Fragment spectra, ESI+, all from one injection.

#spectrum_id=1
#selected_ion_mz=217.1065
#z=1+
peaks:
62.060 [16]
69.070 [9] "C5H9+ (loss of C5H8O5)"
79.054 [17] "C6H7+ (loss of C4H10O5)"
85.065 [16] "C5H9O+ (loss of C5H8O4)"
93.070 [18] "C7H9+ (loss of C3H8O5)"
95.049 [17] "C6H7O+ (loss of C4H10O4)"
97.065 [21] "C6H9O+ (loss of C4H8O4)"
101.023 [22] "C4H5O3+ (loss of C6H12O2)"
111.080 [50] "C7H11O+ (loss of C3H6O4)"
115.075 [13] "C6H11O2+ (loss of C4H6O3)"
121.065 [22] "C8H9O+ (loss of C2H8O4)"
139.075 [100] "C8H11O2+ (loss of C2H6O3)"
157.086 [49] "C8H13O3+ (loss of C2H4O2)"
176.034 [9]
177.054 [15]
181.086 [22] "C10H13O3+ (loss of 2 H2O)"
183.101 [44]
199.097 [13] "C10H15O4+ (loss of H2O)"
$$$$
The ion is C10H17O5+. RT 173 s.

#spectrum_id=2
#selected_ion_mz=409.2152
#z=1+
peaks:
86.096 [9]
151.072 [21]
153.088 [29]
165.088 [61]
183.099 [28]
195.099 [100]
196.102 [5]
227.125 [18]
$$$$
No confident match or formula. RT 174 s.

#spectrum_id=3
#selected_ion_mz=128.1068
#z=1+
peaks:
55.054 [14] "C4H7+ (loss of C3H7NO)"
57.070 [6] "C4H9+ (loss of C3H5NO)"
59.049 [50] "C3H7O+ (loss of C4H7N)"
60.045 [61] "C2H6NO+ (loss of C5H8)"
67.054 [22] "C5H7+ (loss of C2H7NO)"
69.070 [87] "C5H9+ (loss of C2H5NO)"
72.044 [58] "C3H6NO+ (loss of C4H8)"
81.070 [10] "C6H9+ (loss of CH5NO)"
82.065 [17] "C5H8N+ (loss of C2H6O)"
83.049 [8] "C5H7O+ (loss of C2H7N)"
83.085 [14] "C6H11+ (loss of CH3NO)"
86.096 [18] "C5H12N+ (loss of C2H2O)"
100.076 [6] "C5H10NO+ (loss of C2H4)"
100.112 [6] "C6H14N+ (loss of CO)"
101.060 [55]
109.101 [12]
111.044 [7]
128.107 [100] "C7H14NO+ precursor"
$$$$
The ion is C7H14NO+. RT 175 s.

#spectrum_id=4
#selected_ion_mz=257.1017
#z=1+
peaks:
60.045 [19]
79.054 [24] "C6H7+ (loss of C6H10O6)"
83.049 [19] "C5H7O+ (loss of C7H10O5)"
85.065 [30] "C5H9O+ (loss of C7H8O5)"
95.049 [54] "C6H7O+ (loss of C6H10O5)"
101.060 [37] "C5H9O2+ (loss of C7H8O4)"
102.091 [17]
107.049 [83] "C7H7O+ (loss of C5H10O5)"
113.059 [100] "C6H9O2+ (loss of C6H8O4)"
123.007 [20]
125.059 [24] "C7H9O2+ (loss of C5H8O4)"
135.044 [45] "C8H7O2+ (loss of C4H10O4)"
137.059 [93] "C8H9O2+ (loss of C4H8O4)"
151.075 [47] "C9H11O2+ (loss of C3H6O4)"
153.054 [67] "C8H9O3+ (loss of C4H8O3)"
163.073 [18]
179.070 [80] "C10H11O3+ (loss of C2H6O3)"
197.081 [35] "C10H13O4+ (loss of C2H4O2)"
$$$$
C12H17O6+; most likely C12H16O6 as [M+H]+. No structure assigned. RT 175 s.

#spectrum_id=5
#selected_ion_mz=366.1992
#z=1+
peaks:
128.107 [6] "C7H14NO+"
156.102 [4] "C8H14NO2+"
165.100 [49] "C7H14N2NaO+"
166.084 [18] "C7H13NNaO2+"
177.100 [2] "C8H14N2NaO+ (loss of C8H15NO4)"
196.094 [13] "C8H15NNaO3+ (loss of C8H14N2O2)"
211.105 [37] "C8H16N2NaO3+ (loss of C8H13NO2)"
263.173 [9] "C13H24N2NaO2+ (loss of C3H5NO3)"
366.199 [100] "C16H29N3NaO5+ precursor"
$$$$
C16H29N3NaO5+; most likely C16H29N3O5 as [M+Na]+. No structure assigned. RT 176 s.

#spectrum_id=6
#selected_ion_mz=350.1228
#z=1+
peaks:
81.070 [16] "C6H9+"
95.049 [15] "C6H7O+"
164.034 [15] "C8H6NO3+ (loss of C9H14O4)"
166.049 [11] "C8H8NO3+ (loss of C9H12O4)"
206.044 [22] "C10H8NO4+ (loss of C7H12O3)"
214.050 [9] "C12H8NO3+ (loss of C5H12O4)"
224.055 [13] "C10H10NO5+ (loss of C7H10O2)"
232.060 [22] "C12H10NO4+ (loss of C5H10O3)"
268.096 [13] "C16H14NO3+ (loss of CH6O4)"
272.091 [26] "C15H14NO4+ (loss of C2H6O3)"
278.065 [11] "C13H12NO6+ (loss of C4H8O)"
286.107 [67] "C16H16NO4+ (loss of CH2O2 + H2O)"
290.101 [47] "C15H16NO5+ (loss of C2H4O2)"
308.112 [84] "C15H18NO6+ (loss of C2H2O)"
314.102 [15] "C17H16NO5+ (loss of 2 H2O)"
332.112 [75] "C17H18NO6+ (loss of H2O)"
333.116 [8]
350.123 [100] "C17H20NO7+ precursor"
$$$$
C17H20NO7+; most likely C17H19NO7 as [M+H]+. No structure assigned. RT 177 s.

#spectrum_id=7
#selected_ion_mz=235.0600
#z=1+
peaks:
151.039 [9] "C8H7O3+ (loss of C4H4O2)"
189.054 [44] "C11H9O3+ (loss of CH2O2)"
217.049 [100] "C12H9O4+ (loss of H2O)"
218.053 [6]
235.060 [22] "C12H11O5+ precursor"
$$$$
C12H11O5+; most likely C12H10O5 as [M+H]+. No structure assigned. RT 177 s.
Chance of each structure for C12H10O5 [M+H]+: Cc1cc(=O)c2c(CC(=O)O)cc(O)cc2o1, p=0.12; Anhydrobrazilic Acid, COc1ccc2c(=O)c(CC(=O)O)coc2c1, p=0.08; 6-acetyl-5,7-dihydroxy-2-methylchromen-4-one, CC(=O)c1c(O)cc2oc(C)cc(=O)c2c1O, p=0.04; other, p=0.76

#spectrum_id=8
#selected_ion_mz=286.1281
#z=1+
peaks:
71.049 [13] "C4H7O+"
99.044 [49] "C5H7O2+ (loss of C8H13NO4)"
107.049 [17] "C7H7O+ (loss of C6H13NO5)"
113.059 [9] "C6H9O2+ (loss of C7H11NO4)"
117.054 [12] "C5H9O3+ (loss of C8H11NO3)"
131.049 [14] "C9H7O+ (loss of C4H13NO5)"
155.118 [8]
159.080 [11] "C11H11O+ (loss of C2H9NO5)"
177.054 [15] "C10H9O3+ (loss of C3H11NO3)"
179.034 [32]
183.113 [19]
187.075 [14] "C12H11O2+ (loss of CH9NO4)"
205.086 [100] "C12H13O3+ (loss of CH7NO3)"
225.123 [6]
233.080 [86] "C13H13O4+ (loss of 2 H2O + NH3)"
251.091 [89] "C13H15O5+ (loss of H2O + NH3)"
252.094 [6]
269.102 [9] "C13H17O6+ (loss of NH3)"
$$$$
C13H20NO6+; most likely C13H16O6 as [M+NH4]+. No structure assigned. RT 181 s.

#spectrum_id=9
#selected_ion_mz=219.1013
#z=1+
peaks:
131.049 [79] "C9H7O+ (loss of C4H8O2)"
173.096 [100] "C12H13O+ (loss of CH2O2)"
174.099 [7]
177.054 [8] "C10H9O3+ (loss of C3H6)"
219.101 [34] "C13H15O3+ precursor"
$$$$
The ion is C13H15O3+. RT 182 s.

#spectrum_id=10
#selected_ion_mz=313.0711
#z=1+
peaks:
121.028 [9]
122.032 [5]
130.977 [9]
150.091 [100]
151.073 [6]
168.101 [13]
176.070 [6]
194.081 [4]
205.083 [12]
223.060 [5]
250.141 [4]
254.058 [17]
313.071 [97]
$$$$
Not annotated. RT 182 s.

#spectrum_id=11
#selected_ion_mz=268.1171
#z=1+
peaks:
71.049 [12] "C4H7O+ (loss of C9H11NO4)"
81.070 [15] "C6H9+ (loss of C7H9NO5)"
98.060 [17] "C5H8NO+ (loss of C8H10O4)"
99.044 [28] "C5H7O2+ (loss of C8H11NO3)"
102.091 [12] "C5H12NO+ (loss of C8H6O4)"
107.049 [14] "C7H7O+ (loss of C6H11NO4)"
116.107 [13] "C6H14NO+ (loss of C7H4O4)"
123.117 [26] "C9H15+ (loss of C4H3NO5)"
131.049 [15] "C9H7O+ (loss of C4H11NO4)"
139.039 [30] "C7H7O3+ (loss of C6H11NO2)"
149.059 [17] "C9H9O2+ (loss of C4H9NO3)"
177.054 [47] "C10H9O3+ (loss of C3H9NO2)"
179.034 [24] "C9H7O4+ (loss of C4H11NO)"
202.107 [16] "C9H16NO4+ (loss of C4H2O)"
205.085 [43] "C12H13O3+ (loss of CH5NO2)"
207.113 [12]
233.080 [28] "C13H13O4+ (loss of H2O + NH3)"
268.117 [100] "C13H18NO5+ precursor"
$$$$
Ion formula probably C13H18NO5+. RT 182 s.

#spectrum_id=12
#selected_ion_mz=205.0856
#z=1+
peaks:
71.049 [9] "C4H7O+ (loss of C8H6O2)"
99.044 [7] "C5H7O2+ (loss of C7H6O)"
107.049 [100] "C7H7O+ (loss of C5H6O2)"
108.052 [4]
119.085 [10] "C9H11+ (loss of C3H2O3)"
121.028 [26] "C7H5O2+ (loss of C5H8O)"
121.065 [5] "C8H9O+ (loss of C4H4O2)"
147.080 [14] "C10H11O+ (loss of C2H2O2)"
149.059 [7] "C9H9O2+ (loss of C3H4O)"
159.080 [11] "C11H11O+ (loss of CH2O2)"
165.091 [9]
205.085 [17] "C12H13O3+ precursor"
$$$$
The ion is C12H13O3+. RT 183 s.

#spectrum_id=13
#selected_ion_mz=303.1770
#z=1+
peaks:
86.096 [10]
113.059 [39]
151.039 [20]
165.055 [8]
165.088 [100] "C6H9N6+ (loss of C5H14O4)"
195.099 [81]
207.065 [5]
285.074 [4]
$$$$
[M]+ of C11H23N6O4; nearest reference COCN(COC)c1nc(N)nc(N(COC)COC)[nH+]1, or a close isomer. Compound class: Organoheterocyclic compounds. RT 184 s.

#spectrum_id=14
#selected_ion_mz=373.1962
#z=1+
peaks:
72.081 [15] "C4H10N+"
84.081 [14] "C5H10N+"
86.060 [5] "C4H8NO+"
116.107 [6] "C6H14NO+"
129.054 [5] "C6H9O3+"
146.081 [11] "C6H12NO3+"
147.065 [5] "C6H11O4+"
179.154 [6] "C11H19N2+ (loss of C6H10O7)"
181.170 [7] "C11H21N2+ (loss of C6H8O7)"
200.128 [17] "C10H18NO3+ (loss of C7H11NO4)"
218.138 [38] "C10H20NO4+ (loss of C7H9NO3)"
225.159 [30] "C12H21N2O2+ (loss of C5H8O5)"
228.123 [9] "C11H18NO4+ (loss of C6H11NO3)"
246.133 [17] "C11H20NO5+ (loss of C6H9NO2)"
253.154 [31] "C13H21N2O3+ (loss of C4H8O4)"
345.201 [27] "C16H29N2O6+ (loss of CO)"
355.186 [9] "C17H27N2O6+ (loss of H2O)"
373.196 [100] "C17H29N2O7+ precursor"
$$$$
C17H29N2O7+; most likely C17H28N2O7 as [M+H]+. No structure assigned. RT 185 s.

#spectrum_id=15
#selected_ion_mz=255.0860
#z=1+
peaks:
83.049 [5] "C5H7O+ (loss of C7H8O5)"
95.049 [5] "C6H7O+ (loss of C6H8O5)"
99.044 [13] "C5H7O2+ (loss of C7H8O4)"
121.028 [6] "C7H5O2+ (loss of C5H10O4)"
121.065 [6] "C8H9O+ (loss of C4H6O5)"
139.039 [18] "C7H7O3+ (loss of C5H8O3)"
149.060 [11] "C9H9O2+ (loss of C3H6O4)"
153.091 [6] "C9H13O2+ (loss of C3H2O4)"
163.075 [5] "C10H11O2+ (loss of C2H4O4)"
167.070 [6] "C9H11O3+ (loss of C3H4O3)"
177.054 [13] "C10H9O3+ (loss of C2H6O3)"
181.086 [41] "C10H13O3+ (loss of C2H2O3)"
191.070 [33] "C11H11O3+ (loss of CH2O2 + H2O)"
195.101 [24]
209.080 [100] "C11H13O4+ (loss of CH2O2)"
210.084 [5]
237.075 [8] "C12H13O5+ (loss of H2O)"
255.086 [59] "C12H15O6+ precursor"
$$$$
C12H15O6+; most likely C12H14O6 as [M+H]+. No structure assigned. RT 187 s.

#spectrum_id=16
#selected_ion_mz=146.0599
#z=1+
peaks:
91.054 [15] "C7H7+ (loss of C2HNO)"
118.065 [100] "C8H8N+ (loss of CO)"
119.068 [6]
119.085 [15]
146.060 [51] "C9H8NO+ precursor"
$$$$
The ion is C9H8NO+. RT 187 s.

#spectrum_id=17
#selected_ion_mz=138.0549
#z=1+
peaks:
53.039 [7] "C4H5+ (loss of C3H3NO2)"
65.039 [4] "C5H5+ (loss of C2H3NO2)"
67.054 [23] "C5H7+ (loss of C2HNO2)"
79.054 [5] "C6H7+ (loss of CHNO2)"
81.033 [27] "C5H5O+ (loss of C2H3NO)"
81.070 [5]
91.054 [15]
93.070 [17]
95.049 [7] "C6H7O+ (loss of HNCO)"
95.085 [5]
109.065 [4]
109.101 [8]
119.049 [19]
119.086 [4]
120.044 [100] "C7H6NO+ (loss of H2O)"
121.028 [48] "C7H5O2+ (loss of NH3)"
$$$$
The ion is C7H8NO2+. RT 187 s.

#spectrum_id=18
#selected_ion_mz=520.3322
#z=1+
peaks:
87.044 [9] "C4H7O2+"
89.060 [100] "C4H9O2+ from *CCOCCO"
133.086 [65] "C6H13O3+ from *CCOCCOCCO"
177.112 [23] "C8H17O4+ from *CCOCCOCCOCCO"
503.305 [17] "C22H47O12+ (loss of NH3)"
$$$$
C22H46O12, seen as [M+NH4]+. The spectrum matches undecaethylene glycol, OCCOCCOCCOCCOCCOCCOCCOCCOCCOCCOCCO (MSI level 2). (Organooxygen compounds). RT 188 s.

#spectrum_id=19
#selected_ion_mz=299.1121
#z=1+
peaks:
95.049 [4] "C6H7O+"
123.117 [5] "C9H15+ (loss of C5H4O7)"
169.049 [4] "C8H9O4+ (loss of C6H10O3)"
169.086 [4] "C9H13O3+ (loss of C5H6O4)"
183.065 [45] "C9H11O4+ (loss of C5H8O3)"
184.069 [5]
197.081 [100] "C10H13O4+ (loss of C4H6O3)"
198.084 [6]
206.063 [4]
207.066 [5]
249.075 [8] "C13H13O5+ (loss of CH6O2)"
252.069 [8]
253.072 [9]
267.086 [5] "C13H15O6+ (loss of CH4O)"
281.102 [37] "C14H17O6+ (loss of H2O)"
282.105 [4]
299.112 [30] "C14H19O7+ precursor"
$$$$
C14H19O7+; most likely C14H18O7 as [M+H]+. No structure assigned. RT 188 s.
Chance of each structure for C14H18O7 [M+H]+: COc1cc(C(C)(O)C(O)C(C)=CC(=O)O)oc(=O)c1C (in silico), p=0.10; other, p=0.90

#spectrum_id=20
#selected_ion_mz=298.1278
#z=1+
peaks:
162.091 [6] "C10H12NO+ (loss of C4H8O5)"
183.065 [100] "C9H11O4+ (loss of C5H9NO2)"
184.071 [8]
197.081 [4] "C10H13O4+ (loss of C4H7NO2)"
206.063 [7]
252.069 [17]
252.123 [15] "C13H18NO4+ (loss of CH2O2)"
281.102 [37] "C14H17O6+ (loss of NH3)"
$$$$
The ion is C14H20NO6+. RT 190 s.

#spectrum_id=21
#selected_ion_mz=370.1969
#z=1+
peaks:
86.096 [45] "C5H12N+"
128.107 [100] "C7H14NO+"
129.110 [4]
156.102 [21] "C8H14NO2+"
215.102 [9] "C9H15N2O4+ (loss of C8H13NO2)"
$$$$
C17H28N3O6+; most likely C17H27N3O6 as [M+H]+. No structure assigned. Likely class: Carboxylic acids and derivatives. RT 190 s.

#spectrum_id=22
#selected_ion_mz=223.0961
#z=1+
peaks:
79.054 [25] "C6H7+ (loss of C6H8O4)"
91.054 [26] "C7H7+ (loss of C5H8O4)"
97.088 [27]
107.085 [21] "C8H11+ (loss of C4H4O4)"
111.044 [29] "C6H7O2+ (loss of C6H8O2)"
117.070 [74] "C9H9+ (loss of C3H6O4)"
119.049 [23] "C8H7O+ (loss of C4H8O3)"
119.085 [23] "C9H11+ (loss of C3H4O4)"
135.080 [54] "C9H11O+ (loss of C3H4O3)"
145.065 [70] "C10H9O+ (loss of C2H6O3)"
147.080 [17] "C10H11O+ (loss of C2H4O3)"
162.091 [20]
163.075 [38] "C10H11O2+ (loss of C2H4O2)"
177.126 [24]
180.102 [38]
181.086 [87] "C10H13O3+ (loss of C2H2O)"
183.065 [20] "C9H11O4+ (loss of C3H4)"
223.095 [100] "C12H15O4+ precursor"
$$$$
The ion is C12H15O4+. Possibly formed in the source. RT 192 s.

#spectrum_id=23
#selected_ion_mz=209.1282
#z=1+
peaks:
107.085 [3] "C8H11+ (loss of C3H6N2O2)"
123.091 [3] "C7H11N2+ (loss of C4H6O2)"
131.085 [3] "C10H11+ (loss of CH6N2O2)"
134.096 [4] "C9H12N+ (loss of C2H5NO2)"
135.080 [2] "C9H11O+ (loss of C2H6N2O)"
137.107 [14] "C8H13N2+ (loss of C3H4O2)"
149.096 [7] "C10H13O+ (loss of CH4N2O)"
153.054 [3]
162.091 [4] "C10H12NO+ (loss of CH5NO)"
163.075 [3] "C10H11O2+ (loss of CH6N2)"
163.123 [60] "C10H15N2+ (loss of CH2O2)"
164.126 [3]
167.070 [4]
177.054 [4]
191.070 [4]
191.118 [34] "C11H15N2O+ (loss of H2O)"
209.128 [100] "C11H17N2O2+ precursor"
$$$$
The ion is C11H17N2O2+. RT 192 s.

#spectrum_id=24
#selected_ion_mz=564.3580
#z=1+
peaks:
87.044 [11] "C4H7O2+"
89.060 [100] "C4H9O2+"
133.086 [68] "C6H13O3+"
177.112 [23] "C8H17O4+"
179.070 [6]
221.138 [4] "C10H21O5+"
274.102 [8]
335.052 [6]
547.332 [13] "C24H51O13+ (loss of NH3)"
$$$$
[M+NH4]+ of C24H50O13. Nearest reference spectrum dodecaethylene glycol, C(COCCOCCOCCOCCOCCOCCOCCOCCOCCOCCO)OCCO; the fit is partial, so an isomer is as likely. RT 194 s.

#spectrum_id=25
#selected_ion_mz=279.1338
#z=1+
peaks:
98.096 [11] "C6H12N+ (loss of C8H7NO4)"
108.044 [6] "C6H6NO+ (loss of C8H13NO3)"
120.044 [8] "C7H6NO+ (loss of C7H13NO3)"
136.039 [5] "C7H6NO2+ (loss of C7H13NO2)"
148.039 [39] "C8H6NO2+ (loss of C6H13NO2)"
149.071 [15] "C8H9N2O+ (loss of C6H10O3)"
165.066 [8] "C8H9N2O2+ (loss of C6H10O2)"
177.066 [11] "C9H9N2O2+ (loss of C5H10O2)"
205.133 [100] "C12H17N2O+ (loss of C2H2O3)"
206.136 [7]
233.128 [97] "C13H17N2O2+ (loss of CH2O2)"
234.131 [7]
243.065 [11]
279.133 [9] "C14H19N2O4+ precursor"
$$$$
Ion formula probably C14H19N2O4+. RT 194 s.

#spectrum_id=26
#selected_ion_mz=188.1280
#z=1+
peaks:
100.112 [100] "C6H14N+ (loss of C3H4O3)"
101.115 [4]
142.122 [68] "C8H16NO+ (loss of CH2O2)"
146.117 [78] "C7H16NO2+ (loss of C2H2O)"
170.117 [5] "C9H16NO2+ (loss of H2O)"
$$$$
C9H18NO3+; most likely C9H17NO3 as [M+H]+. No structure assigned. Likely class: Carboxylic acids and derivatives. RT 194 s.
Chance of each structure for C9H17NO3 [M+H]+: 2-acetamidoheptanoic acid, CCCCCC(NC(C)=O)C(=O)O, p=0.32; other, p=0.68

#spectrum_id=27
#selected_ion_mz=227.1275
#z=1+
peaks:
57.034 [5] "C3H5O+ (loss of C9H14O3)"
67.054 [5] "C5H7+ (loss of C7H12O4)"
79.054 [9] "C6H7+ (loss of C6H12O4)"
85.028 [10] "C4H5O2+ (loss of C8H14O2)"
93.070 [15] "C7H9+ (loss of C5H10O4)"
105.070 [10] "C8H9+ (loss of C4H10O4)"
107.085 [100] "C8H11+ (loss of C4H8O4)"
109.028 [7] "C6H5O2+ (loss of C6H14O2)"
121.028 [9] "C7H5O2+ (loss of C5H14O2)"
121.101 [17] "C9H13+ (loss of C3H6O4)"
131.085 [10] "C10H11+ (loss of C2H8O4)"
139.039 [10] "C7H7O3+ (loss of C5H12O)"
149.060 [5] "C9H9O2+ (loss of C3H10O2)"
149.096 [72] "C10H13O+ (loss of C2H6O3)"
150.091 [5]
167.106 [19] "C10H15O2+ (loss of C2H4O2)"
209.081 [13]
227.126 [9] "C12H19O4+ precursor"
$$$$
The ion is C12H19O4+. RT 194 s.

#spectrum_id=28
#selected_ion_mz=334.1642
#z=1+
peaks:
79.054 [10] "C6H7+"
81.033 [7] "C5H5O+"
83.049 [10] "C5H7O+"
93.070 [8] "C7H9+"
95.049 [18] "C6H7O+"
97.028 [5] "C5H5O2+"
105.070 [11] "C8H9+"
107.049 [7] "C7H7O+"
109.065 [5] "C7H9O+"
121.065 [100] "C8H9O+"
133.065 [13] "C9H9O+"
135.044 [5] "C8H7O2+ (loss of C10H17NO3)"
135.080 [9] "C9H11O+ (loss of C9H13NO4)"
161.059 [13] "C10H9O2+ (loss of C8H15NO3)"
163.072 [13]
164.070 [9] "C9H10NO2+ (loss of C9H14O3)"
316.154 [5] "C18H22NO4+ (loss of H2O)"
334.165 [22] "C18H24NO5+ precursor"
$$$$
The ion is C18H24NO5+. RT 197 s.

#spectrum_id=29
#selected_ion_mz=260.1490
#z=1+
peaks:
61.029 [9] "C2H5O2+ (loss of C10H17NO3)"
69.033 [9] "C4H5O+ (loss of C8H17NO4)"
79.054 [38] "C6H7+ (loss of C6H15NO5)"
86.096 [24]
93.070 [22] "C7H9+ (loss of C5H13NO5)"
95.049 [10] "C6H7O+ (loss of C6H15NO4)"
113.060 [11] "C6H9O2+ (loss of C6H13NO3)"
119.085 [14] "C9H11+ (loss of C3H11NO5)"
121.065 [100] "C8H9O+ (loss of C4H13NO4)"
137.096 [12] "C9H13O+ (loss of C3H9NO4)"
139.075 [67] "C8H11O2+ (loss of C4H11NO3)"
146.117 [12]
147.080 [15] "C10H11O+ (loss of C2H11NO4)"
153.055 [9]
165.091 [38] "C10H13O2+ (loss of C2H9NO3)"
177.090 [10] "C11H13O2+ (loss of CH9NO3)"
183.101 [56] "C10H15O3+ (loss of C2H7NO2)"
219.063 [10]
$$$$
The ion is C12H22NO5+. RT 198 s.

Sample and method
Organism or sample type: Alternaria
Instrument: Q Exactive
Extract: ethyl acetate
Time: 3 weeks
Material: fungal culture extract
Method: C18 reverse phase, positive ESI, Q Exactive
Study: Chemical and Genetic Fungal Diversity
